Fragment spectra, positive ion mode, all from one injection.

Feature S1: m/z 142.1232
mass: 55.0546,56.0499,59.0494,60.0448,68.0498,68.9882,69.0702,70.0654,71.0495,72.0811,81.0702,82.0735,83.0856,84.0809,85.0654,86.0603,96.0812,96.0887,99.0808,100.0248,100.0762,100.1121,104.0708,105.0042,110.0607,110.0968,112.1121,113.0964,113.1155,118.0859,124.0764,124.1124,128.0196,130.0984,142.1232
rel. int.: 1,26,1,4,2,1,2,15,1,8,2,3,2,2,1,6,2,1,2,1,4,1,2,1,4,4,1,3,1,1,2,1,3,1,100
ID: Ion formula C8H16NO+; adduct and structure open. Confidence 1.00. RT 843 s.
Fragment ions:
- 55.0546 = C4H7+
- 56.0499 = C3H6N+
- 60.0448 = C2H6NO+
- 68.0498 = C4H6N+
- 69.0702 = C5H9+
- 70.0654 = C4H8N+
- 71.0495 = C4H7O+
- 72.0811 = C4H10N+
- 81.0702 = C6H9+
- 83.0856 = C6H11+
- 84.0809 = C5H10N+
- 86.0603 = C4H8NO+
- 96.0812 = C6H10N+
- 99.0808 = C6H11O+
- 100.0762 = C5H10NO+
- 110.0968 = C7H12N+
- 112.1121 = C7H14N+
- 113.0964 = C7H13O+
- 142.1232 = C8H16NO+ (precursor)

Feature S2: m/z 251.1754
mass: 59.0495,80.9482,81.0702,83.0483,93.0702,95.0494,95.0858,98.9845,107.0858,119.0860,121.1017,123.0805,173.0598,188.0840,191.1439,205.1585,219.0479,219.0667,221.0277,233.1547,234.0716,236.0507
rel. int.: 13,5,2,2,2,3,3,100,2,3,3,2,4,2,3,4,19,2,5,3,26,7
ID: No confident match or formula. RT 841 s.

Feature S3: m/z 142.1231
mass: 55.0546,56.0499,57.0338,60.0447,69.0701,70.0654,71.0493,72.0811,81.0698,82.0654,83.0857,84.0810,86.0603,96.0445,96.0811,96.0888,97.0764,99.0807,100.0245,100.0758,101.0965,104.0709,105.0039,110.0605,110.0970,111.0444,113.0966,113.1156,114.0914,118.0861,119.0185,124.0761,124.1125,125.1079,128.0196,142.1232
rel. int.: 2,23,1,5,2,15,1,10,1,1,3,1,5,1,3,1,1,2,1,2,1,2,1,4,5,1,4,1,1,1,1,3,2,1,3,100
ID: Ion formula C8H16NO+; adduct and structure open. Confidence 1.00. RT 829 s.
Fragment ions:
- 55.0546 = C4H7+
- 56.0499 = C3H6N+
- 57.0338 = C3H5O+
- 60.0447 = C2H6NO+
- 69.0701 = C5H9+
- 70.0654 = C4H8N+
- 71.0493 = C4H7O+
- 72.0811 = C4H10N+
- 82.0654 = C5H8N+
- 83.0857 = C6H11+
- 84.0810 = C5H10N+
- 86.0603 = C4H8NO+
- 96.0811 = C6H10N+
- 99.0807 = C6H11O+
- 100.0758 = C5H10NO+
- 101.0965 = C6H13O+
- 110.0970 = C7H12N+
- 113.0966 = C7H13O+
- 114.0914 = C6H12NO+
- 124.1125 = C8H14N+
- 142.1232 = C8H16NO+ (precursor)

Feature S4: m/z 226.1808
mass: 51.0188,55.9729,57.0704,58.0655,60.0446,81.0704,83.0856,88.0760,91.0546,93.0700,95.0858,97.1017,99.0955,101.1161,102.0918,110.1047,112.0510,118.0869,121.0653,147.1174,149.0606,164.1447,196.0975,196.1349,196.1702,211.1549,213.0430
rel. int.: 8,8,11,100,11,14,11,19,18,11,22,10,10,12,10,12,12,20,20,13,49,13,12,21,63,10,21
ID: Ion formula C13H24NO2+; adduct and structure open. Confidence 1.00. RT 830 s.
Fragment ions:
- 57.0704 = C4H9+
- 81.0704 = C6H9+
- 83.0856 = C6H11+
- 91.0546 = C7H7+
- 93.0700 = C7H9+
- 95.0858 = C7H11+
- 97.1017 = C7H13+
- 121.0653 = C8H9O+
- 147.1174 = C11H15+
- 164.1447 = C11H18N+
- 196.1702 = C12H22NO+

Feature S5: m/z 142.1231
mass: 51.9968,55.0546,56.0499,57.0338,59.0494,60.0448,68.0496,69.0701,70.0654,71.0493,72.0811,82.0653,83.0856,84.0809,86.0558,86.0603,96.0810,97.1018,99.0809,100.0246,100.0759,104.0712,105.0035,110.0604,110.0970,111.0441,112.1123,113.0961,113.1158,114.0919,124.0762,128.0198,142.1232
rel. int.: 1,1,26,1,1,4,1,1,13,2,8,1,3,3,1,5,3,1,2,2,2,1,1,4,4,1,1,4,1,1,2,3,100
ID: Ion formula C8H16NO+; adduct and structure open. Confidence 1.00. RT 836 s.
Fragment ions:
- 55.0546 = C4H7+
- 56.0499 = C3H6N+
- 60.0448 = C2H6NO+
- 69.0701 = C5H9+
- 70.0654 = C4H8N+
- 71.0493 = C4H7O+
- 72.0811 = C4H10N+
- 82.0653 = C5H8N+
- 83.0856 = C6H11+
- 84.0809 = C5H10N+
- 86.0603 = C4H8NO+
- 96.0810 = C6H10N+
- 99.0809 = C6H11O+
- 100.0759 = C5H10NO+
- 110.0970 = C7H12N+
- 113.0961 = C7H13O+
- 142.1232 = C8H16NO+ (precursor)

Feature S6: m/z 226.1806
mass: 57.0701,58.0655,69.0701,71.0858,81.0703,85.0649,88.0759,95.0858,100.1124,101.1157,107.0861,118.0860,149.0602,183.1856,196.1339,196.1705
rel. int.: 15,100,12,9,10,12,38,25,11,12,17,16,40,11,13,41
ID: Ion formula C13H24NO2+; adduct and structure open. Confidence 1.00. RT 834 s.
Fragment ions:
- 57.0701 = C4H9+
- 69.0701 = C5H9+
- 71.0858 = C5H11+
- 81.0703 = C6H9+
- 85.0649 = C5H9O+
- 95.0858 = C7H11+
- 107.0861 = C8H11+
- 196.1339 = C11H18NO2+
- 196.1705 = C12H22NO+

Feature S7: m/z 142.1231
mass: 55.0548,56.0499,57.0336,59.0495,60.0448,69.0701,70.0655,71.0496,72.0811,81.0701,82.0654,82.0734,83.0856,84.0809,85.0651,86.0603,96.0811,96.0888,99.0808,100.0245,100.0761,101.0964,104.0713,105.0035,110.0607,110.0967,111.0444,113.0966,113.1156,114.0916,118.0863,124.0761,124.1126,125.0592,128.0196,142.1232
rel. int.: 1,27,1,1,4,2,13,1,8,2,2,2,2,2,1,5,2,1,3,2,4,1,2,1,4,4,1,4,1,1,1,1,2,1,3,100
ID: Ion formula C8H16NO+; adduct and structure open. Confidence 1.00. RT 847 s.
Fragment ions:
- 55.0548 = C4H7+
- 56.0499 = C3H6N+
- 60.0448 = C2H6NO+
- 69.0701 = C5H9+
- 70.0655 = C4H8N+
- 72.0811 = C4H10N+
- 81.0701 = C6H9+
- 82.0654 = C5H8N+
- 83.0856 = C6H11+
- 84.0809 = C5H10N+
- 86.0603 = C4H8NO+
- 96.0811 = C6H10N+
- 99.0808 = C6H11O+
- 100.0761 = C5H10NO+
- 110.0967 = C7H12N+
- 113.0966 = C7H13O+
- 114.0916 = C6H12NO+
- 124.1126 = C8H14N+
- 142.1232 = C8H16NO+ (precursor)

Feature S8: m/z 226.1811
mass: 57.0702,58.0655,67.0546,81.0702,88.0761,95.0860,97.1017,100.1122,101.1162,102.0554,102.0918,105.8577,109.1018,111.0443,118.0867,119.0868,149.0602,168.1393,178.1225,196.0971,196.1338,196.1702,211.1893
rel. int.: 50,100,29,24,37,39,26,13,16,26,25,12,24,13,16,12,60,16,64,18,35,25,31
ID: Ion formula C13H24NO2+; adduct and structure open. Confidence 1.00. RT 849 s.
Fragment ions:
- 57.0702 = C4H9+
- 67.0546 = C5H7+
- 81.0702 = C6H9+
- 95.0860 = C7H11+
- 97.1017 = C7H13+
- 109.1018 = C8H13+
- 111.0443 = C6H7O2+
- 119.0868 = C9H11+
- 168.1393 = C10H18NO+
- 178.1225 = C11H16NO+
- 196.1338 = C11H18NO2+
- 196.1702 = C12H22NO+

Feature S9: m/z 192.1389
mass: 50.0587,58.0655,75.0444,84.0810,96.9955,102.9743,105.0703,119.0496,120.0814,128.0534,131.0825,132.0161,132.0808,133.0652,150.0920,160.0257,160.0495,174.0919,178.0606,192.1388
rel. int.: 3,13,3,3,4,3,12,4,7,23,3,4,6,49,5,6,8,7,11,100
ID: Ion formula C12H18NO+; adduct and structure open. Confidence 0.97. RT 830 s.
Fragment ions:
- 58.0655 = C3H8N+
- 84.0810 = C5H10N+
- 105.0703 = C8H9+
- 119.0496 = C8H7O+
- 120.0814 = C8H10N+
- 132.0808 = C9H10N+
- 133.0652 = C9H9O+
- 150.0920 = C9H12NO+
- 192.1388 = C12H18NO+ (precursor)

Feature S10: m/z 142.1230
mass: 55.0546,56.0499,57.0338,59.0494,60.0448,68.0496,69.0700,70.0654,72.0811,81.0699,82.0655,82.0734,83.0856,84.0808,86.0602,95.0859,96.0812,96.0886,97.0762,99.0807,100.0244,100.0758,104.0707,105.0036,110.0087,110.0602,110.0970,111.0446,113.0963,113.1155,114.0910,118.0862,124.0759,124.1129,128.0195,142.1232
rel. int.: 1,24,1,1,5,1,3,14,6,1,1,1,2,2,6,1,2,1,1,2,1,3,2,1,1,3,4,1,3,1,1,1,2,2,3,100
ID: Ion formula C8H16NO+; adduct and structure open. Confidence 1.00. RT 850 s.
Fragment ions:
- 55.0546 = C4H7+
- 56.0499 = C3H6N+
- 60.0448 = C2H6NO+
- 69.0700 = C5H9+
- 70.0654 = C4H8N+
- 72.0811 = C4H10N+
- 82.0655 = C5H8N+
- 83.0856 = C6H11+
- 84.0808 = C5H10N+
- 86.0602 = C4H8NO+
- 96.0812 = C6H10N+
- 99.0807 = C6H11O+
- 100.0758 = C5H10NO+
- 110.0970 = C7H12N+
- 113.0963 = C7H13O+
- 124.1129 = C8H14N+
- 142.1232 = C8H16NO+ (precursor)

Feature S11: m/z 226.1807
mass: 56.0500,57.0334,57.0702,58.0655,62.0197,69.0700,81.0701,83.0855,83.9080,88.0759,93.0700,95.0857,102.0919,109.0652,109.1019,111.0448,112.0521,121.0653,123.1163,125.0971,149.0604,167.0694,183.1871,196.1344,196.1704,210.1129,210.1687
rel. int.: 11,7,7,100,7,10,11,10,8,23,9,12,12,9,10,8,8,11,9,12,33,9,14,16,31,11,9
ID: Ion formula C13H24NO2+; adduct and structure open. Confidence 1.00. RT 842 s.
Fragment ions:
- 57.0334 = C3H5O+
- 57.0702 = C4H9+
- 69.0700 = C5H9+
- 81.0701 = C6H9+
- 83.0855 = C6H11+
- 93.0700 = C7H9+
- 95.0857 = C7H11+
- 109.0652 = C7H9O+
- 109.1019 = C8H13+
- 111.0448 = C6H7O2+
- 121.0653 = C8H9O+
- 123.1163 = C9H15+
- 125.0971 = C8H13O+
- 196.1344 = C11H18NO2+
- 196.1704 = C12H22NO+

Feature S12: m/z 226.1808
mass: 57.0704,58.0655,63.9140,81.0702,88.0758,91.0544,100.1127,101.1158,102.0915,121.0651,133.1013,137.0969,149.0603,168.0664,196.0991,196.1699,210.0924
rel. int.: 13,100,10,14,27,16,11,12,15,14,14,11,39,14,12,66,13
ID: Ion formula C13H24NO2+; adduct and structure open. Confidence 1.00. RT 825 s.
Fragment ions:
- 57.0704 = C4H9+
- 81.0702 = C6H9+
- 91.0544 = C7H7+
- 121.0651 = C8H9O+
- 133.1013 = C10H13+
- 137.0969 = C9H13O+
- 196.1699 = C12H22NO+

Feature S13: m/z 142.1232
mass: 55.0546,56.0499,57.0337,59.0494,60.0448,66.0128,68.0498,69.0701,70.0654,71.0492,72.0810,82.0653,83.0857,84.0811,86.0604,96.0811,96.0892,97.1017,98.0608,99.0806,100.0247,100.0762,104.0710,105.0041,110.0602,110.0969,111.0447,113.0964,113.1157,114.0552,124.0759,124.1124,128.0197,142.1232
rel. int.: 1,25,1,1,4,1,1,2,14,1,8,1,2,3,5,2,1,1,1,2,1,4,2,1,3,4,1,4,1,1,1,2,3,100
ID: Ion formula C8H16NO+; adduct and structure open. Confidence 1.00. RT 833 s.
Fragment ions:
- 55.0546 = C4H7+
- 56.0499 = C3H6N+
- 57.0337 = C3H5O+
- 60.0448 = C2H6NO+
- 69.0701 = C5H9+
- 70.0654 = C4H8N+
- 72.0810 = C4H10N+
- 83.0857 = C6H11+
- 84.0811 = C5H10N+
- 86.0604 = C4H8NO+
- 96.0811 = C6H10N+
- 99.0806 = C6H11O+
- 100.0762 = C5H10NO+
- 110.0969 = C7H12N+
- 113.0964 = C7H13O+
- 124.1124 = C8H14N+
- 142.1232 = C8H16NO+ (precursor)

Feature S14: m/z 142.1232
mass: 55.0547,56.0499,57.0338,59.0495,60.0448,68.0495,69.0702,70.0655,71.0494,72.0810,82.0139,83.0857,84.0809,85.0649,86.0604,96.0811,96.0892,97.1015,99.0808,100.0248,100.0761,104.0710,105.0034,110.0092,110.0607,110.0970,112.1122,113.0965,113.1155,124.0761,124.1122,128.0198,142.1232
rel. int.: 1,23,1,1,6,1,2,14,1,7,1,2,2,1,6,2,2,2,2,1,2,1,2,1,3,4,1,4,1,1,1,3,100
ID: Ion formula C8H16NO+; adduct and structure open. Confidence 1.00. RT 822 s.
Fragment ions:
- 55.0547 = C4H7+
- 56.0499 = C3H6N+
- 57.0338 = C3H5O+
- 59.0495 = C3H7O+
- 60.0448 = C2H6NO+
- 69.0702 = C5H9+
- 70.0655 = C4H8N+
- 71.0494 = C4H7O+
- 72.0810 = C4H10N+
- 83.0857 = C6H11+
- 84.0809 = C5H10N+
- 86.0604 = C4H8NO+
- 96.0811 = C6H10N+
- 97.1015 = C7H13+
- 99.0808 = C6H11O+
- 100.0761 = C5H10NO+
- 110.0970 = C7H12N+
- 113.0965 = C7H13O+
- 124.1122 = C8H14N+
- 142.1232 = C8H16NO+ (precursor)

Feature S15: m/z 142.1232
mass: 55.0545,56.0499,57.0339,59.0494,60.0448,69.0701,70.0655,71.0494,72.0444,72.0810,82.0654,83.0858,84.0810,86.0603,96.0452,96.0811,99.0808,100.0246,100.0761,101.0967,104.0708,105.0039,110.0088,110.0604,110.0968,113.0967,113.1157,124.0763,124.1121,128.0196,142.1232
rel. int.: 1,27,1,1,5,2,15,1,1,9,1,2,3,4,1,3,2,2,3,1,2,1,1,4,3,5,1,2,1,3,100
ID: Ion formula C8H16NO+; adduct and structure open. Confidence 1.00. RT 840 s.
Fragment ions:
- 55.0545 = C4H7+
- 56.0499 = C3H6N+
- 60.0448 = C2H6NO+
- 69.0701 = C5H9+
- 70.0655 = C4H8N+
- 72.0810 = C4H10N+
- 82.0654 = C5H8N+
- 83.0858 = C6H11+
- 84.0810 = C5H10N+
- 86.0603 = C4H8NO+
- 96.0811 = C6H10N+
- 99.0808 = C6H11O+
- 100.0761 = C5H10NO+
- 110.0968 = C7H12N+
- 113.0967 = C7H13O+
- 142.1232 = C8H16NO+ (precursor)

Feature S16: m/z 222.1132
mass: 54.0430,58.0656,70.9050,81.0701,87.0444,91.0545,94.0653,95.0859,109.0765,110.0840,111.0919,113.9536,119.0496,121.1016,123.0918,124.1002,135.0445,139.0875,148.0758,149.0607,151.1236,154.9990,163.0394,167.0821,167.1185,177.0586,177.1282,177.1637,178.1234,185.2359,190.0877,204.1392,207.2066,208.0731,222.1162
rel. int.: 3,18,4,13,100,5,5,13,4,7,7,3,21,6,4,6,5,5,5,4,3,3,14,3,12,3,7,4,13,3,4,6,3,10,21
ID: Ion formula C12H16NO3+; adduct and structure open. Confidence 0.98. RT 839 s.
Fragment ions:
- 58.0656 = C3H8N+
- 81.0701 = C6H9+
- 87.0444 = C4H7O2+
- 91.0545 = C7H7+
- 94.0653 = C6H8N+
- 95.0859 = C7H11+
- 119.0496 = C8H7O+
- 121.1016 = C9H13+
- 135.0445 = C8H7O2+
- 148.0758 = C9H10NO+
- 163.0394 = C9H7O3+
- 178.1234 = C11H16NO+

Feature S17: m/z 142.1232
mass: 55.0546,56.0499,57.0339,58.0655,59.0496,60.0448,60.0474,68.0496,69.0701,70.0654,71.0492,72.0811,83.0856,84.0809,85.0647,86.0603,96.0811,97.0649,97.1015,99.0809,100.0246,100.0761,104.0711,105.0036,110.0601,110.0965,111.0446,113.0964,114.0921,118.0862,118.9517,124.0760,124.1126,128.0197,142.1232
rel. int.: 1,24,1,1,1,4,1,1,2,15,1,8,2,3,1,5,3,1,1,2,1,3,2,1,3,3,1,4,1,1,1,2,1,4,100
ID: Ion formula C8H16NO+; adduct and structure open. Confidence 1.00. RT 826 s.
Fragment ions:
- 55.0546 = C4H7+
- 56.0499 = C3H6N+
- 57.0339 = C3H5O+
- 60.0448 = C2H6NO+
- 68.0496 = C4H6N+
- 69.0701 = C5H9+
- 70.0654 = C4H8N+
- 71.0492 = C4H7O+
- 72.0811 = C4H10N+
- 83.0856 = C6H11+
- 84.0809 = C5H10N+
- 85.0647 = C5H9O+
- 86.0603 = C4H8NO+
- 96.0811 = C6H10N+
- 97.0649 = C6H9O+
- 97.1015 = C7H13+
- 99.0809 = C6H11O+
- 100.0761 = C5H10NO+
- 110.0965 = C7H12N+
- 113.0964 = C7H13O+
- 124.1126 = C8H14N+
- 142.1232 = C8H16NO+ (precursor)

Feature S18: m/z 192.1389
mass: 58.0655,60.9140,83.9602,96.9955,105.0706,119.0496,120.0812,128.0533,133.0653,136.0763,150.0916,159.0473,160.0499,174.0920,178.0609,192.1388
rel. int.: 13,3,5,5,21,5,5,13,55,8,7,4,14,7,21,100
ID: Ion formula C12H18NO+; adduct and structure open. Confidence 0.97. RT 826 s.
Fragment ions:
- 58.0655 = C3H8N+
- 105.0706 = C8H9+
- 119.0496 = C8H7O+
- 120.0812 = C8H10N+
- 133.0653 = C9H9O+
- 136.0763 = C8H10NO+
- 150.0916 = C9H12NO+
- 192.1388 = C12H18NO+ (precursor)

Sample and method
Acquired on: Q Exactive
Preparation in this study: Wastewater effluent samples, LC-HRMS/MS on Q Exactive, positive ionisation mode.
Method: positive mode LC-MS/MS Q Exactive
Material: wastewater effluent
Study: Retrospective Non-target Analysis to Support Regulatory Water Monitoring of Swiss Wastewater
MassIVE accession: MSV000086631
